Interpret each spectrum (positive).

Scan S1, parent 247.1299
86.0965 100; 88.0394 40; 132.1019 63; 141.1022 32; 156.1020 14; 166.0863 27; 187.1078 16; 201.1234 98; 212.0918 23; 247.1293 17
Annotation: Neutral formula C10H18N2O5 ([M+H]+); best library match aspartylleucine, SMILES CC(C)CC(NC(=O)C(N)CC(=O)O)C(=O)O. Regioisomers cannot be ruled out by MS2. Class: Organic acids and derivatives > Carboxylic acids and derivatives. tR 39 s.
Assigned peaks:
247.1293 C10H19N2O5+ (precursor)
212.0918 C10H14NO4+ loss of H2O + NH3
201.1234 C9H17N2O3+ loss of CH2O2
187.1078 C8H15N2O3+ loss of C2H4O2
166.0863 C9H12NO2+ loss of CH7NO3
156.1020 C8H14NO2+ loss of C2H5NO3
141.1022 C7H13N2O+ loss of C3H6O4
132.1019 C6H14NO2+ loss of C4H5NO3
88.0394 C3H6NO2+ loss of C7H13NO3
86.0965 C5H12N+ loss of C5H7NO5

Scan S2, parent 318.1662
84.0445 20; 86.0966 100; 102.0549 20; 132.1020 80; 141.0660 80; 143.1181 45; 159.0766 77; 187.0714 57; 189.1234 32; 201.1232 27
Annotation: Likely formula C13H23N3O6 ([M+H]+, ion C13H24N3O6+). Confidence 0.99. tR 59 s.
Assigned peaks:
201.1232 C9H17N2O3+ loss of C4H7NO3
189.1234 C8H17N2O3+ loss of C5H7NO3
187.0714 C7H11N2O4+ loss of C6H13NO2
159.0766 C6H11N2O3+ loss of C7H13NO3
143.1181 C7H15N2O+ loss of C6H9NO5
141.0660 C6H9N2O2+ loss of C7H15NO4
132.1020 C6H14NO2+ loss of C7H10N2O4
102.0549 C4H8NO2+
86.0966 C5H12N+
84.0445 C4H6NO+

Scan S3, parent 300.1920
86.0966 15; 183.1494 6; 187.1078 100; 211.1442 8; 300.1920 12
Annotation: Likely formula C14H25N3O4 ([M+H]+, ion C14H26N3O4+). Confidence 0.96. tR 52 s.
Assigned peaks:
300.1920 C14H26N3O4+ (precursor)
211.1442 C11H19N2O2+ loss of C3H7NO2
187.1078 C8H15N2O3+ loss of C6H11NO
183.1494 C10H19N2O+ loss of C4H7NO3
86.0966 C5H12N+

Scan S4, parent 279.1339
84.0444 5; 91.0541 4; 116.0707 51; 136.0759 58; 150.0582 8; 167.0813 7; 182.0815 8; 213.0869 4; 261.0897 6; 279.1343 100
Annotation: [M+H]+ of C14H18N2O4. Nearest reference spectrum tyrosyl-proline, NC(Cc1ccc(O)cc1)C(=O)N1CCCC1C(=O)O; the fit is partial, so an isomer is as likely. tR 40 s.
Assigned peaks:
279.1343 C14H19N2O4+ (precursor)
136.0759 C8H10NO+ loss of C6H9NO3
116.0707 C5H10NO2+ loss of C9H9NO2
91.0541 C7H7+ loss of C7H12N2O4

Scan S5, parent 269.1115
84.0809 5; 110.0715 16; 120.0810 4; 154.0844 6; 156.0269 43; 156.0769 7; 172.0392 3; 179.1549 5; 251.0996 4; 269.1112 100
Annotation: Likely formula C10H18N2O5 ([M+Na]+, ion C10H18N2NaO5+). Confidence 0.92. tR 42 s.
Structure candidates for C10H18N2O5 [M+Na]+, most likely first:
aspartylleucine, CC(C)CC(NC(=O)C(N)CC(=O)O)C(=O)O 0.06
Asp-Ile, CCC(C)C(NC(=O)C(N)CC(=O)O)C(=O)O 0.06
not listed 0.88
Assigned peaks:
269.1112 C10H18N2NaO5+ (precursor)
251.0996 C10H16N2NaO4+ loss of H2O
156.0269 C4H7NNaO4+ loss of C6H11NO
154.0844 C6H13NNaO2+ loss of C4H5NO3
120.0810 C8H10N+ loss of C2H8NNaO5
84.0809 C5H10N+ loss of C5H8NNaO5

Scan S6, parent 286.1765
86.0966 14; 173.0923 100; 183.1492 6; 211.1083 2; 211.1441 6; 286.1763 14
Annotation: Likely formula C13H23N3O4 ([M+H]+, ion C13H24N3O4+). Confidence 0.99. tR 56 s.
Structure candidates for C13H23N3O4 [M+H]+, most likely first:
Leu-Pro-Gly, CC(C)CC(N)C(=O)N1CCCC1C(=O)NCC(=O)O 0.30
Ile-Pro-Gly, CCC(C)C(N)C(=O)N1CCCC1C(=O)NCC(=O)O 0.25
not listed 0.45
Assigned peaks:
286.1763 C13H24N3O4+ (precursor)
211.1441 C11H19N2O2+ loss of C2H5NO2
183.1492 C10H19N2O+ loss of C3H5NO3
173.0923 C7H13N2O3+ loss of C6H11NO
86.0966 C5H12N+

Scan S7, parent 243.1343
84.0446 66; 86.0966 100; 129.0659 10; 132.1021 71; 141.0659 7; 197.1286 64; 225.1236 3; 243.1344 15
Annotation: Composition C11H19N2O4+; not identified further. Class: Carboxylic acids and derivatives. Confidence 1.00. tR 60 s.
Assigned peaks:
243.1344 C11H19N2O4+ (precursor)
197.1286 C10H17N2O2+ loss of CH2O2
141.0659 C6H9N2O2+ loss of C5H10O2
132.1021 C6H14NO2+ loss of C5H5NO2
129.0659 C5H9N2O2+ loss of C6H10O2
86.0966 C5H12N+ loss of C6H7NO4
84.0446 C4H6NO+ loss of C7H13NO3

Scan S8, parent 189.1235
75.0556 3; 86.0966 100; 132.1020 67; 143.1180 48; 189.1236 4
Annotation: Likely formula C8H16N2O3 ([M+H]+, ion C8H17N2O3+). Class: Carboxylic acids and derivatives. Confidence 0.98. tR 47 s.
Structure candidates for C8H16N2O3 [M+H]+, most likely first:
Gly-Ile, CCC(C)C(NC(=O)CN)C(=O)O 0.16
Gly-Leu, CC(C)CC(NC(=O)CN)C(=O)O 0.12
not listed 0.72
Assigned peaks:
189.1236 C8H17N2O3+ (precursor)
143.1180 C7H15N2O+ loss of CH2O2
132.1020 C6H14NO2+ loss of C2H3NO
86.0966 C5H12N+ loss of C3H5NO3

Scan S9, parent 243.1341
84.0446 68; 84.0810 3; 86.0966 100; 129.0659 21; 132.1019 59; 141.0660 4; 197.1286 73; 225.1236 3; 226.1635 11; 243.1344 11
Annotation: Composition C11H19N2O4+; not identified further. Class: Carboxylic acids and derivatives. Confidence 1.00. tR 50 s.
Assigned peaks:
243.1344 C11H19N2O4+ (precursor)
197.1286 C10H17N2O2+ loss of CH2O2
141.0660 C6H9N2O2+ loss of C5H10O2
132.1019 C6H14NO2+ loss of C5H5NO2
129.0659 C5H9N2O2+ loss of C6H10O2
86.0966 C5H12N+ loss of C6H7NO4
84.0446 C4H6NO+ loss of C7H13NO3

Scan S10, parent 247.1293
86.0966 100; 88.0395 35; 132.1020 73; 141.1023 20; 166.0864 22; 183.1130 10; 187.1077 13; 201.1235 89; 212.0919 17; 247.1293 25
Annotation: [M+H]+ of aspartylleucine (C10H18N2O5); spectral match. CC(C)CC(NC(=O)C(N)CC(=O)O)C(=O)O Isomers are not excluded. Class: Organic acids and derivatives / Carboxylic acids and derivatives. tR 55 s.
Assigned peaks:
247.1293 C10H19N2O5+ (precursor)
212.0919 C10H14NO4+ loss of H2O + NH3
201.1235 C9H17N2O3+ loss of CH2O2
187.1077 C8H15N2O3+ loss of C2H4O2
183.1130 C9H15N2O2+ loss of CH2O2 + H2O
166.0864 C9H12NO2+ loss of CH7NO3
141.1023 C7H13N2O+ loss of C3H6O4
132.1020 C6H14NO2+ loss of C4H5NO3
88.0395 C3H6NO2+ loss of C7H13NO3
86.0966 C5H12N+ loss of C5H7NO5

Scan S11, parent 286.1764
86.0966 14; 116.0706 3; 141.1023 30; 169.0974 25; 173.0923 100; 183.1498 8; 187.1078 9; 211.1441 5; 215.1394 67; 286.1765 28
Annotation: Likely formula C13H23N3O4 ([M+H]+, ion C13H24N3O4+). Confidence 0.95. tR 41 s.
Structure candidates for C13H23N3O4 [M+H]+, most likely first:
Leu-Pro-Gly, CC(C)CC(N)C(=O)N1CCCC1C(=O)NCC(=O)O 0.30
Ile-Pro-Gly, CCC(C)C(N)C(=O)N1CCCC1C(=O)NCC(=O)O 0.25
not listed 0.45
Assigned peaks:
286.1765 C13H24N3O4+ (precursor)
215.1394 C10H19N2O3+ loss of C3H5NO
211.1441 C11H19N2O2+ loss of C2H5NO2
187.1078 C8H15N2O3+ loss of C5H9NO
183.1498 C10H19N2O+ loss of C3H5NO3
173.0923 C7H13N2O3+ loss of C6H11NO
169.0974 C8H13N2O2+ loss of C5H11NO2
141.1023 C7H13N2O+ loss of C6H11NO3
86.0966 C5H12N+

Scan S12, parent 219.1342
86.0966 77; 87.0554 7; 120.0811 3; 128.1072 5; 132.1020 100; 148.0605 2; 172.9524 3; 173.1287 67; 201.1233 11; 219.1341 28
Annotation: Level 2: Serylleucine | C9H18N2O4 | [M+H]+ | O=C(O)C(CC(C)C)NC(=O)C(N)CO Stereochemistry is not determined. tR 48 s.
Assigned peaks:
219.1341 C9H19N2O4+ (precursor)
201.1233 C9H17N2O3+ loss of H2O
173.1287 C8H17N2O2+ loss of CH2O2
132.1020 C6H14NO2+ loss of C3H5NO2
87.0554 C3H7N2O+ loss of C6H12O3
86.0966 C5H12N+ loss of C4H7NO4

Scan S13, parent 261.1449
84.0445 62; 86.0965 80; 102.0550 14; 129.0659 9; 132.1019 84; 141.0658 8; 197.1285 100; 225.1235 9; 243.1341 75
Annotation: Likely formula C11H20N2O5 ([M+H]+, ion C11H21N2O5+). Class: Carboxylic acids and derivatives. Confidence 0.98. tR 58 s.
Structure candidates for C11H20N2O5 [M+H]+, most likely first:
Glu-Leu, CC(C)CC(NC(=O)C(N)CCC(=O)O)C(=O)O 0.50
glutamylisoleucine, CCC(C)C(NC(=O)C(N)CCC(=O)O)C(=O)O 0.04
not listed 0.46
Assigned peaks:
243.1341 C11H19N2O4+ loss of H2O
225.1235 C11H17N2O3+ loss of 2 H2O
197.1285 C10H17N2O2+ loss of CH2O2 + H2O
141.0658 C6H9N2O2+ loss of C5H12O3
132.1019 C6H14NO2+ loss of C5H7NO3
129.0659 C5H9N2O2+ loss of C6H12O3
102.0550 C4H8NO2+ loss of C7H13NO3
86.0965 C5H12N+ loss of C6H9NO5
84.0445 C4H6NO+ loss of C7H15NO4

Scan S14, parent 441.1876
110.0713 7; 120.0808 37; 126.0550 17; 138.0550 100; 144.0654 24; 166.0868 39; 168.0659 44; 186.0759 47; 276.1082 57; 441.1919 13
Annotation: Likely formula C20H28N2O9 ([M+H]+, ion C20H29N2O9+). Confidence 1.00. tR 39 s.
Assigned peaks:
441.1919 C20H29N2O9+ (precursor)
276.1082 C11H18NO7+ loss of C9H11NO2
186.0759 C8H12NO4+
168.0659 C8H10NO3+
166.0868 C9H12NO2+
144.0654 C6H10NO3+
138.0550 C7H8NO2+
126.0550 C6H8NO2+
120.0808 C8H10N+

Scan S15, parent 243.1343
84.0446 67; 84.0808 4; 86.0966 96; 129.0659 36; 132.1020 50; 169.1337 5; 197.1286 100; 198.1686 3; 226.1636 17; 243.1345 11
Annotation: Composition C11H19N2O4+; not identified further. Class: Carboxylic acids and derivatives. Confidence 1.00. tR 44 s.
Assigned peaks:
243.1345 C11H19N2O4+ (precursor)
197.1286 C10H17N2O2+ loss of CH2O2
169.1337 C9H17N2O+ loss of C2H2O3
132.1020 C6H14NO2+ loss of C5H5NO2
129.0659 C5H9N2O2+ loss of C6H10O2
86.0966 C5H12N+ loss of C6H7NO4
84.0808 C5H10N+ loss of C6H9NO4
84.0446 C4H6NO+ loss of C7H13NO3

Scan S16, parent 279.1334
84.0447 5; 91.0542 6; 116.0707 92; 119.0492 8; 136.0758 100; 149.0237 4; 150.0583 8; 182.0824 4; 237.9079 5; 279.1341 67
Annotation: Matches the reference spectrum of tyrosyl-proline. Formula C14H18N2O4, ion [M+H]+, structure c1cc(CC(N)C(=O)N2CCCC2C(=O)O)ccc1O. Belongs to Carboxylic acids and derivatives. tR 46 s.
Assigned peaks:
279.1341 C14H19N2O4+ (precursor)
149.0237 C8H5O3+ loss of C6H14N2O
136.0758 C8H10NO+ tyrosine immonium
119.0492 C8H7O+ loss of C6H12N2O3
116.0707 C5H10NO2+ (*N1CCCC1C(=O)O)
91.0542 C7H7+ benzyl/tropylium

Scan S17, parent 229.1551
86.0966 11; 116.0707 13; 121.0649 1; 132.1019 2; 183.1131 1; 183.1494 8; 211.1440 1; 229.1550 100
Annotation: Composition C11H21N2O3+; not identified further. May be an in-source fragment. Confidence 1.00. tR 60 s.
Assigned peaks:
229.1550 C11H21N2O3+ (precursor)
211.1440 C11H19N2O2+ loss of H2O
183.1494 C10H19N2O+ loss of CH2O2
183.1131 C9H15N2O2+ loss of C2H6O
132.1019 C6H14NO2+ loss of C5H7NO
121.0649 C8H9O+ loss of C3H12N2O2
116.0707 C5H10NO2+ loss of C6H11NO
86.0966 C5H12N+ loss of C6H9NO3

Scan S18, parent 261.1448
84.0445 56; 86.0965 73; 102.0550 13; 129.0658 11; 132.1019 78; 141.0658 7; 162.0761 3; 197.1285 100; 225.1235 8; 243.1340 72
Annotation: Likely formula C11H20N2O5 ([M+H]+, ion C11H21N2O5+). Class: Carboxylic acids and derivatives. Confidence 0.98. tR 53 s.
Structure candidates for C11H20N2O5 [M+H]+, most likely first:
Glu-Leu, CC(C)CC(NC(=O)C(N)CCC(=O)O)C(=O)O 0.50
glutamylisoleucine, CCC(C)C(NC(=O)C(N)CCC(=O)O)C(=O)O 0.04
not listed 0.46
Assigned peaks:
243.1340 C11H19N2O4+ loss of H2O
225.1235 C11H17N2O3+ loss of 2 H2O
197.1285 C10H17N2O2+ loss of CH2O2 + H2O
141.0658 C6H9N2O2+ loss of C5H12O3
132.1019 C6H14NO2+ loss of C5H7NO3
129.0658 C5H9N2O2+ loss of C6H12O3
102.0550 C4H8NO2+ loss of C7H13NO3
86.0965 C5H12N+ loss of C6H9NO5
84.0445 C4H6NO+ loss of C7H15NO4

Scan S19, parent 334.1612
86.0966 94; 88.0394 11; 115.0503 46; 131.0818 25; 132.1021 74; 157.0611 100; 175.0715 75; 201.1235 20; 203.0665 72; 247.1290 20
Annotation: Likely formula C13H23N3O7 ([M+H]+, ion C13H24N3O7+). Confidence 0.99. tR 54 s.
Structure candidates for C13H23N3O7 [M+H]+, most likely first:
Ser-Asp-Leu, CC(C)CC(NC(=O)C(CC(=O)O)NC(=O)C(N)CO)C(=O)O 0.08
Ser-Asp-Ile, CCC(C)C(NC(=O)C(CC(=O)O)NC(=O)C(N)CO)C(=O)O 0.05
not listed 0.87
Assigned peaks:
247.1290 C10H19N2O5+ loss of C3H5NO2
203.0665 C7H11N2O5+ loss of C6H13NO2
201.1235 C9H17N2O3+ loss of C4H7NO4
175.0715 C6H11N2O4+ loss of C7H13NO3
157.0611 C6H9N2O3+ loss of C7H15NO4
132.1021 C6H14NO2+
131.0818 C5H11N2O2+
115.0503 C4H7N2O2+
88.0394 C3H6NO2+
86.0966 C5H12N+

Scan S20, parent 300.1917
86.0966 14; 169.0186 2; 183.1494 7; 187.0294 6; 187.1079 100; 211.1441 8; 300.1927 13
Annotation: Likely formula C14H25N3O4 ([M+H]+, ion C14H26N3O4+). Confidence 0.95. tR 57 s.
Assigned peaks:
300.1927 C14H26N3O4+ (precursor)
211.1441 C11H19N2O2+ loss of C3H7NO2
187.1079 C8H15N2O3+ loss of C6H11NO
183.1494 C10H19N2O+ loss of C4H7NO3
86.0966 C5H12N+

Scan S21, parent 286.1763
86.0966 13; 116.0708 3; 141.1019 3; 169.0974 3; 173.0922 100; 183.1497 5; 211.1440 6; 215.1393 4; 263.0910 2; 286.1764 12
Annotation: Likely formula C13H23N3O4 ([M+H]+, ion C13H24N3O4+). Class: Carboxylic acids and derivatives. Confidence 0.99. tR 51 s.
Structure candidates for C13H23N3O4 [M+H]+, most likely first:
Leu-Pro-Gly, CC(C)CC(N)C(=O)N1CCCC1C(=O)NCC(=O)O 0.30
Ile-Pro-Gly, CCC(C)C(N)C(=O)N1CCCC1C(=O)NCC(=O)O 0.25
not listed 0.45
Assigned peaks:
286.1764 C13H24N3O4+ (precursor)
211.1440 C11H19N2O2+ loss of C2H5NO2
183.1497 C10H19N2O+ loss of C3H5NO3
173.0922 C7H13N2O3+ loss of C6H11NO
86.0966 C5H12N+

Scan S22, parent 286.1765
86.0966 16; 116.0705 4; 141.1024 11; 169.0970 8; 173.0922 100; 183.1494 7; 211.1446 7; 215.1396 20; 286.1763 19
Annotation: Likely formula C13H23N3O4 ([M+H]+, ion C13H24N3O4+). Class: Carboxylic acids and derivatives. Confidence 0.99. tR 46 s.
Structure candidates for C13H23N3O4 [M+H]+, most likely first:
Leu-Pro-Gly, CC(C)CC(N)C(=O)N1CCCC1C(=O)NCC(=O)O 0.30
Ile-Pro-Gly, CCC(C)C(N)C(=O)N1CCCC1C(=O)NCC(=O)O 0.25
not listed 0.45
Assigned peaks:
286.1763 C13H24N3O4+ (precursor)
215.1396 C10H19N2O3+ loss of C3H5NO
211.1446 C11H19N2O2+ loss of C2H5NO2
183.1494 C10H19N2O+ loss of C3H5NO3
173.0922 C7H13N2O3+ loss of C6H11NO
169.0970 C8H13N2O2+ loss of C5H11NO2
141.1024 C7H13N2O+ loss of C6H11NO3
116.0705 C5H10NO2+ loss of C8H14N2O2
86.0966 C5H12N+

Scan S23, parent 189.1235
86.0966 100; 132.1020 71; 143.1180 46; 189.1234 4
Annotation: Likely formula C8H16N2O3 ([M+H]+, ion C8H17N2O3+). Confidence 0.98. tR 52 s.
Structure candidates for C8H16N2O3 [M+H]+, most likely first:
Gly-Ile, CCC(C)C(NC(=O)CN)C(=O)O 0.16
Gly-Leu, CC(C)CC(NC(=O)CN)C(=O)O 0.12
not listed 0.72
Assigned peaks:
189.1234 C8H17N2O3+ (precursor)
143.1180 C7H15N2O+ loss of CH2O2
132.1020 C6H14NO2+ loss of C2H3NO
86.0966 C5H12N+ loss of C3H5NO3

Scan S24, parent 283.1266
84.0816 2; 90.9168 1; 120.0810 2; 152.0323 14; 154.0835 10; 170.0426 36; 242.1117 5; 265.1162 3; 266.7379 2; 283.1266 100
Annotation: Likely formula C11H20N2O5 ([M+Na]+, ion C11H20N2NaO5+). Class: Carboxylic acids and derivatives. Confidence 0.99. tR 58 s.
Structure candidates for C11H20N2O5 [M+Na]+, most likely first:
gamma-Glutamylleucine, CC(C)CC(NC(=O)CCC(N)C(=O)O)C(=O)O 0.13
gamma-Glu-Ile, CCC(C)C(NC(=O)CCC(N)C(=O)O)C(=O)O 0.05
Leu-Glu, CC(C)CC(N)C(=O)NC(CCC(=O)O)C(=O)O 0.04
Glu-Leu, CC(C)CC(NC(=O)C(N)CCC(=O)O)C(=O)O 0.03
not listed 0.75
Assigned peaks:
283.1266 C11H20N2NaO5+ (precursor)
265.1162 C11H18N2NaO4+ loss of H2O
170.0426 C5H9NNaO4+ loss of C6H11NO
154.0835 C6H13NNaO2+ loss of C5H7NO3
152.0323 C5H7NNaO3+ loss of C6H13NO2
120.0810 C8H10N+ loss of C3H10NNaO5
84.0816 C5H10N+ loss of C6H10NNaO5

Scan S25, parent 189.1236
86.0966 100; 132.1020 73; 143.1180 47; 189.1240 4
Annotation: Composition C8H17N2O3+; not identified further. Class: Carboxylic acids and derivatives. Confidence 1.00. tR 58 s.
Assigned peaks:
189.1240 C8H17N2O3+ (precursor)
143.1180 C7H15N2O+ loss of CH2O2
132.1020 C6H14NO2+ loss of C2H3NO
86.0966 C5H12N+ loss of C3H5NO3

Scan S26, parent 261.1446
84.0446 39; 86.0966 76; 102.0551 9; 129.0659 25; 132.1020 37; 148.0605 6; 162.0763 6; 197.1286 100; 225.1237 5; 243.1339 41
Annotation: Likely formula C11H20N2O5 ([M+H]+, ion C11H21N2O5+). Class: Carboxylic acids and derivatives. Confidence 0.98. tR 43 s.
Structure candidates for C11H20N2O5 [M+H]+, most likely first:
Glu-Leu, CC(C)CC(NC(=O)C(N)CCC(=O)O)C(=O)O 0.19
glutamylisoleucine, CCC(C)C(NC(=O)C(N)CCC(=O)O)C(=O)O 0.10
not listed 0.71
Assigned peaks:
243.1339 C11H19N2O4+ loss of H2O
225.1237 C11H17N2O3+ loss of 2 H2O
197.1286 C10H17N2O2+ loss of CH2O2 + H2O
162.0763 C6H12NO4+ loss of C5H9NO
148.0605 C5H10NO4+ loss of C6H11NO
132.1020 C6H14NO2+ loss of C5H7NO3
129.0659 C5H9N2O2+ loss of C6H12O3
102.0551 C4H8NO2+ loss of C7H13NO3
86.0966 C5H12N+ loss of C6H9NO5
84.0446 C4H6NO+ loss of C7H15NO4

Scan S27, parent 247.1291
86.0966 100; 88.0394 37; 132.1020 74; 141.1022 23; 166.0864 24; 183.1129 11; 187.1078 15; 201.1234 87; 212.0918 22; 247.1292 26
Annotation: Composition C10H19N2O5+; not identified further. May be an in-source fragment. Confidence 1.00. tR 50 s.
Assigned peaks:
247.1292 C10H19N2O5+ (precursor)
212.0918 C10H14NO4+ loss of H2O + NH3
201.1234 C9H17N2O3+ loss of CH2O2
187.1078 C8H15N2O3+ loss of C2H4O2
183.1129 C9H15N2O2+ loss of CH2O2 + H2O
166.0864 C9H12NO2+ loss of CH7NO3
141.1022 C7H13N2O+ loss of C3H6O4
132.1020 C6H14NO2+ loss of C4H5NO3
88.0394 C3H6NO2+ loss of C7H13NO3
86.0966 C5H12N+ loss of C5H7NO5

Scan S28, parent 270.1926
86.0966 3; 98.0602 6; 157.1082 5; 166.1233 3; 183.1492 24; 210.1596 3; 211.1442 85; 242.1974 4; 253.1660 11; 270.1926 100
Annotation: Likely formula C12H23N5O2 ([M+H]+, ion C12H24N5O2+). Class: Carboxylic acids and derivatives. Confidence 0.96. tR 58 s.
Structure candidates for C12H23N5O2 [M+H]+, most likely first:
cyclo(L-Leu-Arg), CC(C)CC1NC(=O)C(CCCNC(=N)N)NC1=O 0.44
CCC(C)C1NC(=O)C(CCCNC(=N)N)NC1=O (in silico) 0.07
not listed 0.49
Assigned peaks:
270.1926 C12H24N5O2+ (precursor)
253.1660 C12H21N4O2+ loss of NH3
242.1974 C11H24N5O+ loss of CO
211.1442 C11H19N2O2+ loss of CH5N3
183.1492 C10H19N2O+ loss of C2H5N3O
157.1082 C6H13N4O+ loss of C6H11NO
98.0602 C5H8NO+ loss of C7H16N4O
86.0966 C5H12N+ loss of C7H12N4O2

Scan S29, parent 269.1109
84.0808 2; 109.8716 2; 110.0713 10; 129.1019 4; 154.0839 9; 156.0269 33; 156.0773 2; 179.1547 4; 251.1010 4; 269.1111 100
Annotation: Likely formula C10H18N2O5 ([M+Na]+, ion C10H18N2NaO5+). Class: Carboxylic acids and derivatives. Confidence 0.96. tR 47 s.
Structure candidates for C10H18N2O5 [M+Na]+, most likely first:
aspartylleucine, CC(C)CC(NC(=O)C(N)CC(=O)O)C(=O)O 0.07
Asp-Ile, CCC(C)C(NC(=O)C(N)CC(=O)O)C(=O)O 0.04
not listed 0.89
Assigned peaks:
269.1111 C10H18N2NaO5+ (precursor)
251.1010 C10H16N2NaO4+ loss of H2O
156.0269 C4H7NNaO4+ loss of C6H11NO
154.0839 C6H13NNaO2+ loss of C4H5NO3
129.1019 C6H13N2O+ loss of C4H5NaO4
84.0808 C5H10N+ loss of C5H8NNaO5

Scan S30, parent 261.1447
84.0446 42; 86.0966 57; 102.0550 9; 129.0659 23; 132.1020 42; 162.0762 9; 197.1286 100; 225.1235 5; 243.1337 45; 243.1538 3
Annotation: Likely formula C11H20N2O5 ([M+H]+, ion C11H21N2O5+). Class: Carboxylic acids and derivatives. Confidence 0.98. tR 48 s.
Structure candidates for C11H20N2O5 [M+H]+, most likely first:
glutamylisoleucine, CCC(C)C(NC(=O)C(N)CCC(=O)O)C(=O)O 0.43
Glu-Leu, CC(C)CC(NC(=O)C(N)CCC(=O)O)C(=O)O 0.03
gamma-Glu-Ile, CCC(C)C(NC(=O)CCC(N)C(=O)O)C(=O)O 0.03
not listed 0.51
Assigned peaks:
243.1337 C11H19N2O4+ loss of H2O
225.1235 C11H17N2O3+ loss of 2 H2O
197.1286 C10H17N2O2+ loss of CH2O2 + H2O
162.0762 C6H12NO4+ loss of C5H9NO
132.1020 C6H14NO2+ loss of C5H7NO3
129.0659 C5H9N2O2+ loss of C6H12O3
102.0550 C4H8NO2+ loss of C7H13NO3
86.0966 C5H12N+ loss of C6H9NO5
84.0446 C4H6NO+ loss of C7H15NO4

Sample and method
Species: Bacillus subtilis
Acquired on: Q Exactive
Title: Bacillus-Fungus interaction IV
Keywords: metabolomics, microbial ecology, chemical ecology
